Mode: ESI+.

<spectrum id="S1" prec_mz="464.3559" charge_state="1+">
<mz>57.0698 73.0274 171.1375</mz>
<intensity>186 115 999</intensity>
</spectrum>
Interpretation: [M+NH4]+ of C24H46O7: Tetraethylene glycol di(2-ethylhexanoate), CCCCC(CC)C(=O)OCCOCCOCCOCCOC(=O)C(CC)CCCC. Elutes at 18.9 min.
Peak formulas, by exact mass: m/z 57.0698 C4H9+ (*CCCC) | m/z 171.1375 C10H19O2+ (*CCOC(=O)C(CC)CCCC)
Structure candidates for C24H46O7 [M+NH4]+, most likely first: Tetraethylene glycol di(2-ethylhexanoate), CCCCC(CC)C(=O)OCCOCCOCCOCCOC(=O)C(CC)CCCC (0.91) | other (0.09)

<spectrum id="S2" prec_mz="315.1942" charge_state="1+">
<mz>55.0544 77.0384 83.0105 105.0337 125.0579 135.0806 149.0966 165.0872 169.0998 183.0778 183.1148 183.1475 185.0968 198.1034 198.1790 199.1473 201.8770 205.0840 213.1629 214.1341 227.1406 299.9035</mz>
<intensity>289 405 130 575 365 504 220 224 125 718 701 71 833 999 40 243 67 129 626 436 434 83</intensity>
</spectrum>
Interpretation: Ion formula C20H27O3+; adduct and structure open. Elutes at 20.9 min.
Peak formulas, by exact mass: m/z 55.0544 C4H7+ | m/z 77.0384 C6H5+ | m/z 105.0337 C7H5O+ | m/z 135.0806 C9H11O+ (C11H16O2 lost) | m/z 149.0966 C10H13O+ (C10H14O2 lost) | m/z 185.0968 C13H13O+ (C7H14O2 lost) | m/z 198.1034 C14H14O+• | m/z 199.1473 C15H19+ (C5H8O3 lost) | m/z 213.1629 C16H21+ (C4H6O3 lost)

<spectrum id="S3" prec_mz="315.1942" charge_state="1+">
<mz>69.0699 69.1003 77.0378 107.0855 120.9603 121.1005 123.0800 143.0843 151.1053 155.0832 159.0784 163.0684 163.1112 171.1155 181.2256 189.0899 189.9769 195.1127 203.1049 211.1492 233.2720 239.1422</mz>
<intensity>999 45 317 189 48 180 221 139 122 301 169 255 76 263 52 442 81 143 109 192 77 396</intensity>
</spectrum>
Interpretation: Ion formula C20H27O3+; adduct and structure open. Elutes at 21.0 min.
Peak formulas, by exact mass: m/z 69.0699 C5H9+ | m/z 77.0378 C6H5+ | m/z 107.0855 C8H11+ | m/z 121.1005 C9H13+ (C11H14O3 lost) | m/z 123.0800 C8H11O+ (C12H16O2 lost) | m/z 163.1112 C11H15O+ (C9H12O2 lost) | m/z 211.1492 C16H19+ (C4H8O3 lost) | m/z 239.1422 C17H19O+ (C3H8O2 lost)
Structure candidates for C20H26O3 [M+H]+, most likely first: Jolkinolide A, CC1=C2C(=CC3C4(C)CCCC(C)(C)C4CCC34OC24)OC1=O (0.18) | other (0.82)

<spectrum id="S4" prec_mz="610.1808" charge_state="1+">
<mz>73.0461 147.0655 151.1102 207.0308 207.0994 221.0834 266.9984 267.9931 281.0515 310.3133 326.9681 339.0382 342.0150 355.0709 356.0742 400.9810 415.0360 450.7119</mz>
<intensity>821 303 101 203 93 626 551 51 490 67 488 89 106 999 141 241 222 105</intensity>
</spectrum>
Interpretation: Unknown. Elutes at 18.4 min.

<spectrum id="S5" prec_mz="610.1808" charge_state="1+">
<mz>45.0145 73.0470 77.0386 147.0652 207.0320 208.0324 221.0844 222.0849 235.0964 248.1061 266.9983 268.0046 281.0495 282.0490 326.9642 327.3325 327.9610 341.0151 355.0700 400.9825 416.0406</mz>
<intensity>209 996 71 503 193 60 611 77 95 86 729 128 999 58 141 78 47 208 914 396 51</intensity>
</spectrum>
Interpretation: Unassigned. Elutes at 18.4 min.

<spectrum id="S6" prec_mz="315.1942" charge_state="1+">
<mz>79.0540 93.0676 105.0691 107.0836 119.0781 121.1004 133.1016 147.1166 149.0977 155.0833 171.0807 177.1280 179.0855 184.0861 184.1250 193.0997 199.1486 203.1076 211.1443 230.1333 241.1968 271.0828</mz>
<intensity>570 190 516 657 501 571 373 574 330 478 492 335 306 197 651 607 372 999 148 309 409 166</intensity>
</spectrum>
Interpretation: Ion formula C20H27O3+; adduct and structure open. Elutes at 21.3 min.
Peak formulas, by exact mass: m/z 79.0540 C6H7+ | m/z 105.0691 C8H9+ | m/z 121.1004 C9H13+ (C11H14O3 lost) | m/z 133.1016 C10H13+ (C10H14O3 lost) | m/z 147.1166 C11H15+ (C9H12O3 lost) | m/z 171.0807 C12H11O+ (C8H16O2 lost) | m/z 177.1280 C12H17O+ (C8H10O2 lost) | m/z 184.1250 C14H16+• | m/z 199.1486 C15H19+ (C5H8O3 lost) | m/z 203.1076 C13H15O2+ (C7H12O lost)

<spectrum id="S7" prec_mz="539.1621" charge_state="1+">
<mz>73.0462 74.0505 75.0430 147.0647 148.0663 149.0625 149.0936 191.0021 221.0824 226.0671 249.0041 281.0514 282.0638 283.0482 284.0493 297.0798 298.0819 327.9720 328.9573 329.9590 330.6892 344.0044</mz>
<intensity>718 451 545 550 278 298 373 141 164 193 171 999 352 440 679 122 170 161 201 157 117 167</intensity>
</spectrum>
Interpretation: No annotation. Elutes at 19.1 min.

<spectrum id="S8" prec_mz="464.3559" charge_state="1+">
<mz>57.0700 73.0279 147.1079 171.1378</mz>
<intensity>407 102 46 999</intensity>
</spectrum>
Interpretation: [M+NH4]+ of C24H46O7: Tetraethylene glycol di(2-ethylhexanoate), CCCCC(CC)C(=O)OCCOCCOCCOCCOC(=O)C(CC)CCCC. Elutes at 18.4 min.
Peak formulas, by exact mass: m/z 57.0700 C4H9+ (*CCCC) | m/z 73.0279 C3H5O2+ | m/z 171.1378 C10H19O2+ (*CCOC(=O)C(CC)CCCC)
Structure candidates for C24H46O7 [M+NH4]+, most likely first: Tetraethylene glycol di(2-ethylhexanoate), CCCCC(CC)C(=O)OCCOCCOCCOCCOC(=O)C(CC)CCCC (0.91) | other (0.09)

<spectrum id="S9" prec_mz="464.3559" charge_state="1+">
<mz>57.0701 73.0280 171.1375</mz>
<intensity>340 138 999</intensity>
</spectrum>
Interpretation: [M+NH4]+ of C24H46O7: Tetraethylene glycol di(2-ethylhexanoate), CCCCC(CC)C(=O)OCCOCCOCCOCCOC(=O)C(CC)CCCC. Likely class: Fatty Acyls. Elutes at 18.7 min.
Peak formulas, by exact mass: m/z 57.0701 C4H9+ (*CCCC) | m/z 73.0280 C3H5O2+ | m/z 171.1375 C10H19O2+ (*CCOC(=O)C(CC)CCCC)
Structure candidates for C24H46O7 [M+NH4]+, most likely first: Tetraethylene glycol di(2-ethylhexanoate), CCCCC(CC)C(=O)OCCOCCOCCOCCOC(=O)C(CC)CCCC (0.91) | other (0.09)

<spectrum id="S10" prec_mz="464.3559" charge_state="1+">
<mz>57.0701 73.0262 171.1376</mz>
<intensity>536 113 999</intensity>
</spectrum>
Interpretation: [M+NH4]+ of C24H46O7: Tetraethylene glycol di(2-ethylhexanoate), CCCCC(CC)C(=O)OCCOCCOCCOCCOC(=O)C(CC)CCCC. Elutes at 18.6 min.
Peak formulas, by exact mass: m/z 57.0701 C4H9+ (*CCCC) | m/z 171.1376 C10H19O2+ (*CCOC(=O)C(CC)CCCC)
Structure candidates for C24H46O7 [M+NH4]+, most likely first: Tetraethylene glycol di(2-ethylhexanoate), CCCCC(CC)C(=O)OCCOCCOCCOCCOC(=O)C(CC)CCCC (0.91) | other (0.09)

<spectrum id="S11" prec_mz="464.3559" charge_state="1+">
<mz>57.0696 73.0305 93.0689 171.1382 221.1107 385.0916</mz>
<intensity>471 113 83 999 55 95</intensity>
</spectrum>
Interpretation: [M+NH4]+ of C24H46O7: Tetraethylene glycol di(2-ethylhexanoate), CCCCC(CC)C(=O)OCCOCCOCCOCCOC(=O)C(CC)CCCC. Likely class: Fatty Acyls. Elutes at 19.5 min.
Peak formulas, by exact mass: m/z 57.0696 C4H9+ (*CCCC) | m/z 93.0689 C7H9+ | m/z 171.1382 C10H19O2+ (*CCOC(=O)C(CC)CCCC)
Structure candidates for C24H46O7 [M+NH4]+, most likely first: Tetraethylene glycol di(2-ethylhexanoate), CCCCC(CC)C(=O)OCCOCCOCCOCCOC(=O)C(CC)CCCC (0.90) | other (0.10)

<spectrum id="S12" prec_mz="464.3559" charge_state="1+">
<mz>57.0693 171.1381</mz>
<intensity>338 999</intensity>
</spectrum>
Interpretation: [M+NH4]+ of C24H46O7: Tetraethylene glycol di(2-ethylhexanoate), CCCCC(CC)C(=O)OCCOCCOCCOCCOC(=O)C(CC)CCCC. Likely class: Fatty Acyls. Elutes at 19.1 min.
Peak formulas, by exact mass: m/z 57.0693 C4H9+ (*CCCC) | m/z 171.1381 C10H19O2+ (*CCOC(=O)C(CC)CCCC)
Structure candidates for C24H46O7 [M+NH4]+, most likely first: Tetraethylene glycol di(2-ethylhexanoate), CCCCC(CC)C(=O)OCCOCCOCCOCCOC(=O)C(CC)CCCC (0.91) | other (0.09)

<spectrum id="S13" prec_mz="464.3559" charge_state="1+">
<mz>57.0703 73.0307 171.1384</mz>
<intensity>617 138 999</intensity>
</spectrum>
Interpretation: [M+NH4]+ of C24H46O7: Tetraethylene glycol di(2-ethylhexanoate), CCCCC(CC)C(=O)OCCOCCOCCOCCOC(=O)C(CC)CCCC. Elutes at 18.8 min.
Peak formulas, by exact mass: m/z 57.0703 C4H9+ (*CCCC) | m/z 171.1384 C10H19O2+ (*CCOC(=O)C(CC)CCCC)
Structure candidates for C24H46O7 [M+NH4]+, most likely first: Tetraethylene glycol di(2-ethylhexanoate), CCCCC(CC)C(=O)OCCOCCOCCOCCOC(=O)C(CC)CCCC (0.91) | other (0.09)

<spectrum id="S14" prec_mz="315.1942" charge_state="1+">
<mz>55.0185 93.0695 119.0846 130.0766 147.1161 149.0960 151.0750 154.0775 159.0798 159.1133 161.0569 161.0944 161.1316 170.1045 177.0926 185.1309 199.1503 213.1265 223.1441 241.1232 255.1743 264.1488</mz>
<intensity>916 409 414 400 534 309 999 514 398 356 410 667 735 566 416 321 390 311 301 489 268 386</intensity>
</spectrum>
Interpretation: Ion formula C20H27O3+; adduct and structure open. Elutes at 21.0 min.
Peak formulas, by exact mass: m/z 55.0185 C3H3O+ | m/z 93.0695 C7H9+ | m/z 119.0846 C9H11+ (C11H16O3 lost) | m/z 147.1161 C11H15+ (C9H12O3 lost) | m/z 149.0960 C10H13O+ (C10H14O2 lost) | m/z 151.0750 C9H11O2+ (C11H16O lost) | m/z 154.0775 C12H10+• | m/z 159.0798 C11H11O+ (C9H16O2 lost) | m/z 161.1316 C12H17+ (C8H10O3 lost) | m/z 213.1265 C15H17O+ (C5H10O2 lost) | m/z 241.1232 C16H17O2+ (C4H10O lost) | m/z 255.1743 C18H23O+ (C2H4O2 lost)

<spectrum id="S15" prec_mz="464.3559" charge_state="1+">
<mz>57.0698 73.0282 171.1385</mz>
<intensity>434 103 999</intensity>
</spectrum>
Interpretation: [M+NH4]+ of C24H46O7: Tetraethylene glycol di(2-ethylhexanoate), CCCCC(CC)C(=O)OCCOCCOCCOCCOC(=O)C(CC)CCCC. Elutes at 19.4 min.
Peak formulas, by exact mass: m/z 57.0698 C4H9+ (*CCCC) | m/z 73.0282 C3H5O2+ | m/z 171.1385 C10H19O2+ (*CCOC(=O)C(CC)CCCC)
Structure candidates for C24H46O7 [M+NH4]+, most likely first: Tetraethylene glycol di(2-ethylhexanoate), CCCCC(CC)C(=O)OCCOCCOCCOCCOC(=O)C(CC)CCCC (0.91) | other (0.09)

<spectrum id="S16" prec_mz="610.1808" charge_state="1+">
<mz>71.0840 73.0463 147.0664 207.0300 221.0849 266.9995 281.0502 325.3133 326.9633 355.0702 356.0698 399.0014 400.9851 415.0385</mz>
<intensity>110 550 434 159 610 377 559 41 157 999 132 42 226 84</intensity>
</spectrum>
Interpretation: Unknown. Elutes at 18.4 min.

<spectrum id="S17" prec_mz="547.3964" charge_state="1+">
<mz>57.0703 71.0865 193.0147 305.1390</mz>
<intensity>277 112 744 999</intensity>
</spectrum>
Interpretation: C33H54O6, seen as [M+H]+. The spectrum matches Tris(2-ethylhexyl)trimellitate, C(CC)(CCCC)COC(=O)c1ccc(C(=O)OCC(CC)CCCC)c(C(=O)OCC(CC)CCCC)c1 (MSI level 2). No standard was run, so an isomer is possible. Elutes at 18.6 min.
Peak formulas, by exact mass: m/z 57.0703 C4H9+ | m/z 71.0865 C5H11+ | m/z 305.1390 C17H21O5+

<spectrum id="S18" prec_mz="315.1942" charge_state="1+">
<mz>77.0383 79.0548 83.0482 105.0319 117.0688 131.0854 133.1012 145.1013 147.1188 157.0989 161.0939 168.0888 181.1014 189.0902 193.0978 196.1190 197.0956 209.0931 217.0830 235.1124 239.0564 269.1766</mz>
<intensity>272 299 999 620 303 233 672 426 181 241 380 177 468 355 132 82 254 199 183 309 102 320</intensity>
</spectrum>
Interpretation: Ion formula C20H27O3+; adduct and structure open. Elutes at 21.1 min.
Peak formulas, by exact mass: m/z 77.0383 C6H5+ | m/z 79.0548 C6H7+ | m/z 83.0482 C5H7O+ | m/z 131.0854 C10H11+ (C10H16O3 lost) | m/z 133.1012 C10H13+ (C10H14O3 lost) | m/z 145.1013 C11H13+ (C9H14O3 lost) | m/z 181.1014 C14H13+ (C6H14O3 lost) | m/z 189.0902 C12H13O2+ (C8H14O lost) | m/z 197.0956 C14H13O+ (C6H14O2 lost) | m/z 235.1124 C17H15O+ (C3H12O2 lost)
Structure candidates for C20H26O3 [M+H]+, most likely first: CC12CCC3C(CCC4=CC(=O)CCC43C3CO3)C1CCC2=O (0.13) | other (0.87)

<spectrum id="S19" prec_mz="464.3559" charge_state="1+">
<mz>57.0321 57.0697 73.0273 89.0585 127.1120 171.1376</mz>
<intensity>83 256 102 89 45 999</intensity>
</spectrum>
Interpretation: [M+NH4]+ of C24H46O7: Tetraethylene glycol di(2-ethylhexanoate), CCCCC(CC)C(=O)OCCOCCOCCOCCOC(=O)C(CC)CCCC. Likely class: Fatty Acyls. Elutes at 18.4 min.
Peak formulas, by exact mass: m/z 57.0697 C4H9+ (*CCCC) | m/z 127.1120 C8H15O+ (*C(=O)C(CC)CCCC) | m/z 171.1376 C10H19O2+ (*CCOC(=O)C(CC)CCCC)
Structure candidates for C24H46O7 [M+NH4]+, most likely first: Tetraethylene glycol di(2-ethylhexanoate), CCCCC(CC)C(=O)OCCOCCOCCOCCOC(=O)C(CC)CCCC (0.90) | other (0.10)

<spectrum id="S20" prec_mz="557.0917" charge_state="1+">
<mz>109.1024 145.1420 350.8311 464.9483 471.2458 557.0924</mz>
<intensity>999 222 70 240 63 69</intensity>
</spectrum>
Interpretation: Unassigned. Elutes at 19.2 min.

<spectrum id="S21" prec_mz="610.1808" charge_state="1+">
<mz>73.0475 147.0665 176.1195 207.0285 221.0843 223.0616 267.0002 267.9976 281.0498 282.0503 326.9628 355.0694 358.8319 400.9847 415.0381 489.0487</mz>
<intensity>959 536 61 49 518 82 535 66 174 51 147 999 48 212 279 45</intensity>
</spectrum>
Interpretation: No confident match or formula. Elutes at 18.4 min.

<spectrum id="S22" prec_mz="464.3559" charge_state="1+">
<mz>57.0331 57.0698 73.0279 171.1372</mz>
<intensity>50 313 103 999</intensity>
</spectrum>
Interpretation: [M+NH4]+ of C24H46O7: Tetraethylene glycol di(2-ethylhexanoate), CCCCC(CC)C(=O)OCCOCCOCCOCCOC(=O)C(CC)CCCC. Elutes at 18.5 min.
Peak formulas, by exact mass: m/z 57.0331 C3H5O+ | m/z 57.0698 C4H9+ (*CCCC) | m/z 73.0279 C3H5O2+ | m/z 171.1372 C10H19O2+ (*CCOC(=O)C(CC)CCCC)
Structure candidates for C24H46O7 [M+NH4]+, most likely first: Tetraethylene glycol di(2-ethylhexanoate), CCCCC(CC)C(=O)OCCOCCOCCOCCOC(=O)C(CC)CCCC (0.91) | other (0.09)

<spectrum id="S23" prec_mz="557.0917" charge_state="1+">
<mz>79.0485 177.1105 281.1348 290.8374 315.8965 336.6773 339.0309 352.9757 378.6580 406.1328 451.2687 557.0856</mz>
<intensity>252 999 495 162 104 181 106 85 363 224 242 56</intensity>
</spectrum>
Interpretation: No confident match or formula. Elutes at 19.1 min.

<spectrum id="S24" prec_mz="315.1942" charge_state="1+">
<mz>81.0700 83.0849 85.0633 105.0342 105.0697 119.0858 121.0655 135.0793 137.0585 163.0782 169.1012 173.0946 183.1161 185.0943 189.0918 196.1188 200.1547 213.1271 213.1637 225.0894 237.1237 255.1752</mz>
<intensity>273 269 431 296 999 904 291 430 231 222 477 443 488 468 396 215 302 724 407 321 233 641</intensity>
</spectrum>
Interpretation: Ion formula C20H27O3+; adduct and structure open. Elutes at 21.3 min.
Peak formulas, by exact mass: m/z 81.0700 C6H9+ | m/z 83.0849 C6H11+ | m/z 105.0342 C7H5O+ | m/z 105.0697 C8H9+ | m/z 119.0858 C9H11+ (C11H16O3 lost) | m/z 121.0655 C8H9O+ (C12H18O2 lost) | m/z 169.1012 C13H13+ (C7H14O3 lost) | m/z 183.1161 C14H15+ (C6H12O3 lost) | m/z 189.0918 C12H13O2+ (C8H14O lost) | m/z 213.1271 C15H17O+ (C5H10O2 lost) | m/z 213.1637 C16H21+ (C4H6O3 lost) | m/z 255.1752 C18H23O+ (C2H4O2 lost)

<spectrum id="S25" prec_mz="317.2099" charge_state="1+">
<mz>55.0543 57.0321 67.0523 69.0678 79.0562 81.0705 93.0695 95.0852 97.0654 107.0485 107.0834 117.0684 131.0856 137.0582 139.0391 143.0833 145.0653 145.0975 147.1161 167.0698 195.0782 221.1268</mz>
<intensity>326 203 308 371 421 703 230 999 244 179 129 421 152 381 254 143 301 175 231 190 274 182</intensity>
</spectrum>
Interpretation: Ion formula C20H29O3+; adduct and structure open. Elutes at 18.3 min.
Peak formulas, by exact mass: m/z 55.0543 C4H7+ | m/z 81.0705 C6H9+ | m/z 93.0695 C7H9+ | m/z 95.0852 C7H11+ | m/z 97.0654 C6H9O+ | m/z 107.0485 C7H7O+ | m/z 131.0856 C10H11+ (C10H18O3 lost) | m/z 139.0391 C7H7O3+ (C13H22 lost) | m/z 145.0653 C10H9O+ (C10H20O2 lost) | m/z 147.1161 C11H15+ (C9H14O3 lost) | m/z 167.0698 C9H11O3+ (C11H18 lost)

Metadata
Organism or sample type: Sandwithia guyanensis
Mass spectrometer: 6520 Quadrupole Time-of-Flight LC/MS
Preparation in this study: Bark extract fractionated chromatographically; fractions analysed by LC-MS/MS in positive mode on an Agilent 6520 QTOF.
This injection: fraction: F9; material: bark
Data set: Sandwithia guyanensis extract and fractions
Keywords: Sandwithia, Euphorbiaceae
